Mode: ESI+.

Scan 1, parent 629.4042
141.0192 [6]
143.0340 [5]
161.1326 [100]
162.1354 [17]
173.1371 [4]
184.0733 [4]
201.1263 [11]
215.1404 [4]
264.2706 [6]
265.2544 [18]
No confident match or formula. It comes off at 551 s.

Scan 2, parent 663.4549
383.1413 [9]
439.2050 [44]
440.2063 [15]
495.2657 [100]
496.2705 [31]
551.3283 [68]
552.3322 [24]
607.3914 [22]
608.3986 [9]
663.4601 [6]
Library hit: Tris(2,4-di-tert-butylphenyl)phosphate; C42H63O4P; [M+H]+; CC(C)(C)c1ccc(OP(=O)(Oc2ccc(C(C)(C)C)cc2C(C)(C)C)Oc2ccc(C(C)(C)C)cc2C(C)(C)C)c(C(C)(C)C)c1. Belongs to Organic acids and derivatives / Organic phosphoric acids and derivatives. It comes off at 638 s.
Annotated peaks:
  663.4601: C42H64O4P+ (precursor)
  607.3914: C38H56O4P+
  551.3283: C34H48O4P+
  495.2657: C30H40O4P+
  439.2050: C26H32O4P+
  383.1413: C22H24O4P+

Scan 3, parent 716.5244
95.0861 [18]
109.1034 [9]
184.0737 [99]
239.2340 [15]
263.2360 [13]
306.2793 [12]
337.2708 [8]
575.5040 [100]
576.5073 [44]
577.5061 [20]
The ion is C39H75NO8P+. Class: Glycerophospholipids. Confidence 1.00. It comes off at 726 s.
Annotated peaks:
  575.5040: C37H67O4+
  306.2793: C20H36NO+
  263.2360: C18H31O+
  184.0737: C5H15NO4P+
  95.0861: C7H11+

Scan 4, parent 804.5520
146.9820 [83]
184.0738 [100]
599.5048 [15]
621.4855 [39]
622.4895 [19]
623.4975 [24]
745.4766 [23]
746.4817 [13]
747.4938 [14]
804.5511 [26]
The ion is C44H80NNaO8P+. Class: Glycerophospholipids. Confidence 0.98. It comes off at 728 s.
Annotated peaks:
  804.5511: C44H80NNaO8P+ (precursor)
  747.4938: C41H73NaO8P+
  746.4817: C40H70NNaO8P+
  745.4766: C41H71NaO8P+
  146.9820: C2H5NaO4P+

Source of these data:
Organism: Homo sapiens
Acquired on: maXis
Sample: material: plasma
Dataset: S aureus infection biomarkers
Tags: GNPS, Metabolomics, plasma, human
